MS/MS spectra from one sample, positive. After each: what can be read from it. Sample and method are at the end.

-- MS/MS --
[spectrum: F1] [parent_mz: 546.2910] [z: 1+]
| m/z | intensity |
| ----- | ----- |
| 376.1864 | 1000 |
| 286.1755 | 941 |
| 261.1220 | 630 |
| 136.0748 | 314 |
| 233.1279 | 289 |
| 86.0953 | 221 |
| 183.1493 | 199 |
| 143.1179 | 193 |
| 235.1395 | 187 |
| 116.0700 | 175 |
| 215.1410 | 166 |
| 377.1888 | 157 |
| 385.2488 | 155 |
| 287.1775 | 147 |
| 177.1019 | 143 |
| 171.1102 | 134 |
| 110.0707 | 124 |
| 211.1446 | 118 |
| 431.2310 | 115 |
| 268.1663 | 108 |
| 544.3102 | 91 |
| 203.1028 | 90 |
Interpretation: Likely formula C27H39N5O7 ([M+H]+, ion C27H40N5O7+). Class: Polypeptides. (p = 0.93). Retention 147 s.
Peak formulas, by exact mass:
- 86.0953 C5H12N+
- 110.0707 C5H8N3+
- 116.0700 C5H10NO2+
- 136.0748 C8H10NO+
- 143.1179 C7H15N2O+
- 177.1019 C10H13N2O+
- 183.1493 C10H19N2O+
- 203.1028 C8H15N2O4+
- 211.1446 C11H19N2O2+
- 233.1279 C13H17N2O2+
- 235.1395 C8H19N4O4+
- 261.1220 C14H17N2O3+
- 286.1755 C13H24N3O4+
- 376.1864 C19H26N3O5+
- 385.2488 C23H33N2O3+

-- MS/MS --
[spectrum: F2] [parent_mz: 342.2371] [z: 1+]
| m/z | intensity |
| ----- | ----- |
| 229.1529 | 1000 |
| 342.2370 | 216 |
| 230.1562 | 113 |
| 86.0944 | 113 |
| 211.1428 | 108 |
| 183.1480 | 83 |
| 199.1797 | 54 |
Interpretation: Level 2: diprotin A | C17H31N3O4 | [M+H]+ | CCC(C)C(N)C(=O)N1CCCC1C(=O)NC(C(=O)O)C(C)CC No standard was run, so an isomer is possible. (Organic acids and derivatives > Carboxylic acids and derivatives). Retention 147 s.
Peak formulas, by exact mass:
- 183.1480 C10H19N2O+
- 211.1428 C11H19N2O2+
- 229.1529 C11H21N2O3+
- 342.2370 C17H32N3O4+ precursor

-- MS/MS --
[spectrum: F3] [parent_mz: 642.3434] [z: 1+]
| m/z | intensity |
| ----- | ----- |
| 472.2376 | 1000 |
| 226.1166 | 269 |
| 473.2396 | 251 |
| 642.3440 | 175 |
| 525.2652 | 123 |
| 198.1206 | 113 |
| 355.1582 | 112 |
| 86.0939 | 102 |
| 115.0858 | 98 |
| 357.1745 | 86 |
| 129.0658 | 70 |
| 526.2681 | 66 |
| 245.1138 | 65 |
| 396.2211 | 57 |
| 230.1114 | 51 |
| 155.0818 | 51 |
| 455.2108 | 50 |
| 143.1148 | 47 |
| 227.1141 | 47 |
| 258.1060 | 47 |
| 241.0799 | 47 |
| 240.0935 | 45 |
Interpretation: Likely formula C28H47N7O10 ([M+H]+, ion C28H48N7O10+). (p = 0.96). Retention 147 s.
Peak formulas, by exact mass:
- 115.0858 C5H11N2O+
- 129.0658 C5H9N2O2+
- 155.0818 C7H11N2O2+
- 227.1141 C9H15N4O3+
- 240.0935 C5H14N5O6+
- 526.2681 C27H36N5O6+
- 642.3440 C28H48N7O10+ precursor

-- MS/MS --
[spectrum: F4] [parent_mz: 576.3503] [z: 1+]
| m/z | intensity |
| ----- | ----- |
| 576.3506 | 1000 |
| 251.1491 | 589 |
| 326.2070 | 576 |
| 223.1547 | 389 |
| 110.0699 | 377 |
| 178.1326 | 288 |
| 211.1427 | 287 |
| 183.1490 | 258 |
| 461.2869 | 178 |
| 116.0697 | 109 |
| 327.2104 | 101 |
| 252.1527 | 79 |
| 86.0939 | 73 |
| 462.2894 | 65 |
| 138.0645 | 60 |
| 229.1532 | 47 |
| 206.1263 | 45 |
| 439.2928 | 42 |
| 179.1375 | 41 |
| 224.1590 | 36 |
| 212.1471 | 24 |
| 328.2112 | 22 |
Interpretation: Likely formula C28H45N7O6 ([M+H]+, ion C28H46N7O6+). Class: Polypeptides. (p = 0.99). Retention 151 s.
Candidates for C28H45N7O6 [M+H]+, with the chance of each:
- CC(C)CC(NC(=O)C1CCCN1C(=O)C(CC(C)C)NC(=O)C(N)Cc1cnc[nH]1)C(=O)N1CCCC1C(=O)O: 13%
- CCC(C)C(NC(=O)C1CCCN1C(=O)C(NC(=O)C(N)Cc1cnc[nH]1)C(C)CC)C(=O)N1CCCC1C(=O)O (in silico): 4%
- CCC(C)C(NC(=O)C(N)Cc1cnc[nH]1)C(=O)N1CCCC1C(=O)NC(CC(C)C)C(=O)N1CCCC1C(=O)O (in silico): 3%
- none of these: 80%
Peak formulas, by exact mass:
- 110.0699 C5H8N3+
- 116.0697 C5H10NO2+
- 178.1326 C10H16N3+
- 183.1490 C10H19N2O+
- 211.1427 C11H19N2O2+
- 229.1532 C11H21N2O3+
- 576.3506 C28H46N7O6+ precursor

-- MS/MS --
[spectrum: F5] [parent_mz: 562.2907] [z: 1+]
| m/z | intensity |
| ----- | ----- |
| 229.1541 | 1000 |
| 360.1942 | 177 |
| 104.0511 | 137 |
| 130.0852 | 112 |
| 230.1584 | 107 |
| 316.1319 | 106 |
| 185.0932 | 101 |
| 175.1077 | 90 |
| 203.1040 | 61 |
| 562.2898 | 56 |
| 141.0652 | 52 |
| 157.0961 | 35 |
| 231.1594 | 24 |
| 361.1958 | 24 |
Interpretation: Likely formula C24H43N5O8S ([M+H]+, ion C24H44N5O8S+). (p = 0.91). Retention 151 s.
Peak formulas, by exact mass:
- 130.0852 C6H12NO2+
- 141.0652 C6H9N2O2+
- 175.1077 C7H15N2O3+
- 185.0932 C11H11N3+•
- 229.1541 C11H21N2O3+
- 316.1319 C13H22N3O4S+
- 360.1942 C16H30N3O4S+

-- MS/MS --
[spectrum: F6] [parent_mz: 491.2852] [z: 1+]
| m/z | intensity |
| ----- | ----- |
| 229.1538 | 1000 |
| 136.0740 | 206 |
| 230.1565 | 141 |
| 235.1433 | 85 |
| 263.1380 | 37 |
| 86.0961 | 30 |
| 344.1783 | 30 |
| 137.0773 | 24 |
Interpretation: Likely formula C25H38N4O6 ([M+H]+, ion C25H39N4O6+). Class: Carboxylic acids and derivatives. (p = 0.98). Retention 153 s.
Candidates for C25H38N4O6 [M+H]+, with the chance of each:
- tyrosyl-l-valyl-l-prolyl-l-leucine, CC(C)CC(NC(=O)C1CCCN1C(=O)C(NC(=O)C(N)Cc1ccc(O)cc1)C(C)C)C(=O)O: 46%
- CCC(C)C(NC(=O)C1CCCN1C(=O)C(NC(=O)C(N)Cc1ccc(O)cc1)C(C)C)C(=O)O (in silico): 9%
- none of these: 45%
Peak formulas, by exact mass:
- 136.0740 C6H8N4+•
- 229.1538 C11H21N2O3+
- 235.1433 C13H19N2O2+

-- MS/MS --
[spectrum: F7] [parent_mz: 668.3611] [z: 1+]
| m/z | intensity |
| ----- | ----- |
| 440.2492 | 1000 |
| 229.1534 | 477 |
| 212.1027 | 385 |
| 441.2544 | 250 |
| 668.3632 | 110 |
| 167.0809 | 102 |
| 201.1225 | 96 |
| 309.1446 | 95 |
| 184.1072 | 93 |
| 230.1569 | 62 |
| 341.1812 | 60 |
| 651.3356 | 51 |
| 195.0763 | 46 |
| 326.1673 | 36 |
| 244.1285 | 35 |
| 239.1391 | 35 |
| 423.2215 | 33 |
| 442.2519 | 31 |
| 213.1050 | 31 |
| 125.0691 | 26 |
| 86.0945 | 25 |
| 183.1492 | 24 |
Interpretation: Likely formula C30H49N7O10 ([M+H]+, ion C30H50N7O10+). Class: Peptidomimetics. (p = 0.97). Retention 154 s.
Peak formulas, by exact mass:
- 167.0809 C8H11N2O2+
- 184.1072 C8H14N3O2+
- 195.0763 C9H11N2O3+
- 201.1225 C9H17N2O3+
- 212.1027 C9H14N3O3+
- 229.1534 C11H21N2O3+
- 651.3356 C30H47N6O10+
- 668.3632 C30H50N7O10+ precursor

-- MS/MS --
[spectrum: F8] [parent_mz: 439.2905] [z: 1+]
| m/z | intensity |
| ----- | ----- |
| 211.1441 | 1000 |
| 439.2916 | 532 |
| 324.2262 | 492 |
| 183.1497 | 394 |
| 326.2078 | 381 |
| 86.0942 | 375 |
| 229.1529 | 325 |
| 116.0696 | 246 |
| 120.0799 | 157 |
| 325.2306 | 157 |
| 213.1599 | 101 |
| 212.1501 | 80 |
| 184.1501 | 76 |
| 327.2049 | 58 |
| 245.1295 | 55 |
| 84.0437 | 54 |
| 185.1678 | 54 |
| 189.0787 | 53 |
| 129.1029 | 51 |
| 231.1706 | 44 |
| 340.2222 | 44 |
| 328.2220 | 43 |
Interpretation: Likely formula C22H38N4O5 ([M+H]+, ion C22H39N4O5+). Class: Polypeptides. (p = 0.94). Retention 158 s.
Candidates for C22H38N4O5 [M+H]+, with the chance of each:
- CC(C)CC(N)C(=O)N1CCCC1C(=O)NC(CC(C)C)C(=O)N1CCCC1C(=O)O (in silico): 7%
- CCC(C)C(N)C(=O)N1CCCC1C(=O)NC(CC(C)C)C(=O)N1CCCC1C(=O)O (in silico): 4%
- CCC(C)C(NC(=O)C1CCCN1C(=O)C(N)CC(C)C)C(=O)N1CCCC1C(=O)O (in silico): 3%
- none of these: 86%
Peak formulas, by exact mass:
- 84.0437 C4H6NO+
- 116.0696 C5H10NO2+
- 120.0799 C8H10N+
- 129.1029 C6H13N2O+
- 183.1497 C10H19N2O+
- 211.1441 C11H19N2O2+
- 213.1599 C11H21N2O2+
- 229.1529 C11H21N2O3+
- 231.1706 C11H23N2O3+
- 324.2262 C17H30N3O3+
- 327.2049 C20H27N2O2+
- 328.2220 C16H30N3O4+
- 340.2222 C17H30N3O4+
- 439.2916 C22H39N4O5+ precursor

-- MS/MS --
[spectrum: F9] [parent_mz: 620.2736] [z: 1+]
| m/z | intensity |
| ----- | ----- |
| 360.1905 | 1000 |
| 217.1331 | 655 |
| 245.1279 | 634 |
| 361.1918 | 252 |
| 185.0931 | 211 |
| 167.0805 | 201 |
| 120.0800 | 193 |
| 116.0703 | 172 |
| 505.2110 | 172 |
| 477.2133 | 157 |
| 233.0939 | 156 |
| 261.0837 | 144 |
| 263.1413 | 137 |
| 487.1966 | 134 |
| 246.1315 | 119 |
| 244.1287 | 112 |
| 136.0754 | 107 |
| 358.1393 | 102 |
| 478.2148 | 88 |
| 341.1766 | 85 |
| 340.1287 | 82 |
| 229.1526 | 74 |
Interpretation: Likely formula C29H41N5O8S ([M+H]+, ion C29H42N5O8S+). Class: Polypeptides. (p = 0.95). Retention 159 s.
Candidates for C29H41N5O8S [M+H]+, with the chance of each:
- CSCCC(NC(=O)C(N)CCC(=O)O)C(=O)N1CCCC1C(=O)NC(Cc1ccccc1)C(=O)N1CCCC1C(=O)O (in silico): 23%
- none of these: 77%
Peak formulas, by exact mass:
- 116.0703 C5H10NO2+
- 120.0800 C8H10N+
- 136.0754 C8H10NO+
- 167.0805 C8H11N2O2+
- 185.0931 C11H11N3+•
- 217.1331 C13H17N2O+
- 244.1287 C10H18N3O4+
- 245.1279 C14H17N2O2+
- 505.2110 C24H33N4O6S+

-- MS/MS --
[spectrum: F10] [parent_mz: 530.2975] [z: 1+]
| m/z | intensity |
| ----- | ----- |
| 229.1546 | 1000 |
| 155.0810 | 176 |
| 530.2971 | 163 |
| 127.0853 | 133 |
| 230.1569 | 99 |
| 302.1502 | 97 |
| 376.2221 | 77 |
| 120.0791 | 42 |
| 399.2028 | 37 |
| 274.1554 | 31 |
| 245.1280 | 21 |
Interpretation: Likely formula C27H39N5O6 ([M+H]+, ion C27H40N5O6+). Class: Polypeptides. (p = 0.98). Retention 162 s.
Candidates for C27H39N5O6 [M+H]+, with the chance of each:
- CCC(C)C(NC(=O)C1CCCN1C(=O)C(Cc1ccccc1)NC(=O)C1CCCN1C(=O)CN)C(=O)O: 49%
- CC(C)CC(NC(=O)C1CCCN1C(=O)C(Cc1ccccc1)NC(=O)C1CCCN1C(=O)CN)C(=O)O: 21%
- none of these: 30%
Peak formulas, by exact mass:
- 127.0853 C6H11N2O+
- 155.0810 C7H11N2O2+
- 229.1546 C11H21N2O3+
- 302.1502 C16H20N3O3+
- 376.2221 C20H30N3O4+
- 530.2971 C27H40N5O6+ precursor

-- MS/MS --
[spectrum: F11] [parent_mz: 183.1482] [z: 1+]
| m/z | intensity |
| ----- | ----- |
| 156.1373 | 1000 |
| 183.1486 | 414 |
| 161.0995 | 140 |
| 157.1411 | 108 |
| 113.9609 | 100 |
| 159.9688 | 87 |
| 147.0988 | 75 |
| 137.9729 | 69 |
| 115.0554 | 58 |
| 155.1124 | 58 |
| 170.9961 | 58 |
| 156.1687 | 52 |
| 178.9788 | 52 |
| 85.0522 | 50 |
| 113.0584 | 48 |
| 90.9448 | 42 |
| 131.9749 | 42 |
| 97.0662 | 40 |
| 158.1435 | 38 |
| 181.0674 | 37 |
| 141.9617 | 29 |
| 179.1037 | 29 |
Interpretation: Composition C10H19N2O+; not identified further. Possibly formed in the source. (p = 0.98). Retention 168 s.
Peak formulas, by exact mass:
- 156.1373 C9H18NO+
- 183.1486 C10H19N2O+ precursor

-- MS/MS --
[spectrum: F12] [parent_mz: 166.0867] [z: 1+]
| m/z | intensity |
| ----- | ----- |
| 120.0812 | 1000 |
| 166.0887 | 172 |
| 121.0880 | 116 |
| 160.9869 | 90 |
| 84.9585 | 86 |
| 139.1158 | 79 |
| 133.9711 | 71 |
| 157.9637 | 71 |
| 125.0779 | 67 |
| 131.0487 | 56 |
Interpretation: Likely formula C9H11NO2 ([M+H]+, ion C9H12NO2+). (p = 0.99). Retention 457 s.
Candidates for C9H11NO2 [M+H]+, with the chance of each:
- Phenylalanine, NC(Cc1ccccc1)C(=O)O: 47%
- O=C(O)C1CCC2=C1NCC=C2: 3%
- none of these: 50%
Peak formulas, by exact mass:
- 120.0812 C8H10N+
- 121.0880 C8H11N+•
- 131.0487 C9H7O+

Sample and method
Organism listed for the study: Homo sapiens
Acquired on: maXis
Sample: method: C18 reverse phase, positive ESI, maXis Impact HD; medium: reinforced clostridial medium; setting: anaerobic; strain: Clostridium aldenense WAL-18727; extract: SPE, 100% methanol elution; material: culture supernatant
Data set: HMP cultures full set
Keywords: bacteria, cultures, gut
Repository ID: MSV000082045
